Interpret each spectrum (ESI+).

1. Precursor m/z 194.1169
107.049 : 4% = C7H7O+ (loss of C4H9NO)
135.044 : 56% = C8H7O2+ (loss of C3H9N)
136.047 : 6%
150.976 : 3%
166.971 : 5%
194.117 : 100% = C11H16NO2+ (precursor)
Best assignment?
The ion is C11H16NO2+. Retention 5.8 min.

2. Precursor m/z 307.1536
83.049 : 13% = C5H7O+
105.070 : 19% = C8H9+
120.011 : 38%
121.101 : 12% = C9H13+
145.101 : 12% = C11H13+
151.111 : 20% = C10H15O+
159.117 : 28% = C12H15+
161.096 : 12% = C11H13O+
173.096 : 12% = C12H13O+
173.132 : 24% = C13H17+
187.112 : 20% = C13H15O+
201.128 : 23% = C14H17O+
230.118 : 12%
243.138 : 24% = C16H19O2+ (loss of CH2O2 + H2O)
261.149 : 24% = C16H21O3+ (loss of CH2O2)
262.145 : 25%
271.134 : 12% = C17H19O3+ (loss of 2 H2O)
289.107 : 17%
289.143 : 57% = C17H21O4+ (loss of H2O)
289.180 : 20%
290.140 : 29%
307.153 : 100% = C17H23O5+ (precursor)
What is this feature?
The ion is C17H23O5+. Retention 5.7 min.
Chance of each structure for C17H22O5 [M+H]+: 0.20 Tenulin, CC1CC2OC(=O)C3(C)C2C(OC3(C)O)C2(C)C(=O)C=CC12; 0.06 Arnicolide A, CC(=O)OC1C2C(CC(C)C3C=CC(=O)C31C)OC(=O)C2C; 0.04 CC12OC34CCCC3C3OC(=O)CC5CCCC(C4)(O1)C53O2; 0.70 none of these

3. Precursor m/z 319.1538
83.049 : 9% = C5H7O+
107.086 : 10% = C8H11+
119.085 : 9% = C9H11+
121.065 : 10% = C8H9O+
133.101 : 9% = C10H13+
143.086 : 9% = C11H11+
157.101 : 25% = C12H13+
159.117 : 11% = C12H15+
161.096 : 9% = C11H13O+
171.117 : 21% = C13H15+
203.106 : 10% = C13H15O2+
213.127 : 17% = C15H17O+
227.107 : 19% = C15H15O2+ (loss of C3H8O3)
227.144 : 11% = C16H19O+ (loss of C2H4O4)
255.138 : 11% = C17H19O2+ (loss of CH2O2 + H2O)
273.148 : 11% = C17H21O3+ (loss of CH2O2)
274.144 : 10%
301.144 : 38% = C18H21O4+ (loss of H2O)
301.179 : 18%
302.141 : 16%
302.173 : 11%
319.154 : 100% = C18H23O5+ (precursor)
What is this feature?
The ion is C18H23O5+. Retention 5.7 min.

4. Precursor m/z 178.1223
91.054 : 17% = C7H7+ (loss of C4H9NO)
119.049 : 48% = C8H7O+ (loss of C3H9N)
120.052 : 6%
133.101 : 2% = C10H13+ (loss of CH3NO)
178.123 : 100% = C11H16NO+ (precursor)
Best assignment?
The ion is C11H16NO+. Retention 5.9 min.

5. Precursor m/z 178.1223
91.054 : 16% = C7H7+ (loss of C4H9NO)
119.049 : 49% = C8H7O+ (loss of C3H9N)
120.052 : 5%
133.101 : 2% = C10H13+ (loss of CH3NO)
178.123 : 100% = C11H16NO+ (precursor)
What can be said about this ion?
The ion is C11H16NO+. Retention 5.8 min.

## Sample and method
Source given for the study: environmental samples
Acquired on: Q Exactive
Preparation in this study: Seawater extracted on PPL solid-phase cartridges, eluted with methanol; LC-MS/MS in positive mode on a Q Exactive.
Study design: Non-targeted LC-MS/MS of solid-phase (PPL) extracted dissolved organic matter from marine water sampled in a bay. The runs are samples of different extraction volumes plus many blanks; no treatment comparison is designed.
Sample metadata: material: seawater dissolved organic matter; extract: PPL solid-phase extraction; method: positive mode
Title: Marine DOM Hawaii K-Bay Survey
